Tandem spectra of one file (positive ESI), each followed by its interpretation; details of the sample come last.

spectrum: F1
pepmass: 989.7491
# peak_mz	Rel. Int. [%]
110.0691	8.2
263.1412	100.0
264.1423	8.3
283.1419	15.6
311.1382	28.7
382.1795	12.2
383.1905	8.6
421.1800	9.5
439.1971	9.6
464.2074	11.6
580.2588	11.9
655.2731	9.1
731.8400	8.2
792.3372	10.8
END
Not annotated. It comes off at 3.9 min.

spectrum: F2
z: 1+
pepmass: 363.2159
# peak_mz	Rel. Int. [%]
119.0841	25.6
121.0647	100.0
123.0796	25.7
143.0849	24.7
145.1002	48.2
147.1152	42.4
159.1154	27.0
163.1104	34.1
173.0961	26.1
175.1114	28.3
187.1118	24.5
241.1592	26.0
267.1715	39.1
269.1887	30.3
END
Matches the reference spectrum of Hydrocortisone. Formula C21H30O5, ion [M+H]+, structure CC12CCC(=O)C=C1CCC1C2C(O)CC2(C)C1CCC2(O)C(=O)CO. It comes off at 4.1 min.
Assigned peaks: 119.0841 = C9H11+; 121.0647 = C8H9O+; 123.0796 = C8H11O+; 143.0849 = C11H11+; 145.1002 = C11H13+; 147.1152 = C11H15+; 159.1154 = C12H15+; 163.1104 = C11H15O+; 173.0961 = C12H13O+; 175.1114 = C12H15O+; 187.1118 = C13H15O+; 241.1592 = C17H21O+; 269.1887 = C19H25O+ loss of C2H6O4

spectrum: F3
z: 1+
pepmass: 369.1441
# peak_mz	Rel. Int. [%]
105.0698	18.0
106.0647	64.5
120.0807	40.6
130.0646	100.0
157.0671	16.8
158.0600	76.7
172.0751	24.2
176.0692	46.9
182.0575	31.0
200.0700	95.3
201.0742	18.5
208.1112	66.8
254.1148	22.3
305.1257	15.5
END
Likely formula C20H20N2O5 ([M+H]+, ion C20H21N2O5+). It comes off at 4.1 min.
Assigned peaks: 105.0698 = C8H9+; 106.0647 = C7H8N+; 120.0807 = C8H10N+; 130.0646 = C9H8N+; 158.0600 = C10H8NO+; 172.0751 = C11H10NO+; 176.0692 = C10H10NO2+; 200.0700 = C12H10NO2+; 208.1112 = C15H14N+
Chance of each structure for C20H20N2O5 [M+H]+: O=C(O)CC(N=Cc1ccccc1)C(=O)NC(Cc1ccccc1)C(=O)O (in silico) 0.13; O=C(O)CC1NC(c2ccccc2)N(C(Cc2ccccc2)C(=O)O)C1=O (in silico) 0.05; something else 0.82

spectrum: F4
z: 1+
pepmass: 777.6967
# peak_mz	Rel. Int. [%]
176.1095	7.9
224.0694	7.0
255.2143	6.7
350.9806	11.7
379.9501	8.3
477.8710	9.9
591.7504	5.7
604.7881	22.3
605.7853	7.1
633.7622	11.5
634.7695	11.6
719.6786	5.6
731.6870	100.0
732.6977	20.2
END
Composition C47H94NaO6+; not identified further. Likely class: Carboxylic acids and derivatives. It comes off at 4.7 min.
Assigned peaks: 731.6870 = C46H92NaO4+ loss of CH2O2

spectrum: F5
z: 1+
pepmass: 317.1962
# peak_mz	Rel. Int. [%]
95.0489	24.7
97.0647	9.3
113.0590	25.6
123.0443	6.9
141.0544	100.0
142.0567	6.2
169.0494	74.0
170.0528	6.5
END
Likely formula C16H28O6 ([M+H]+, ion C16H29O6+). It comes off at 5.8 min.
Assigned peaks: 95.0489 = C6H7O+; 97.0647 = C6H9O+; 113.0590 = C6H9O2+; 123.0443 = C7H7O2+; 141.0544 = C7H9O3+; 169.0494 = C8H9O4+

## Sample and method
Species: Homo sapiens
Mass spectrometer: maXis
Study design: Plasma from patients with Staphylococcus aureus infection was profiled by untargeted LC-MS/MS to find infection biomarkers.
Run details: material: plasma
Project: S aureus infection biomarkers
Repository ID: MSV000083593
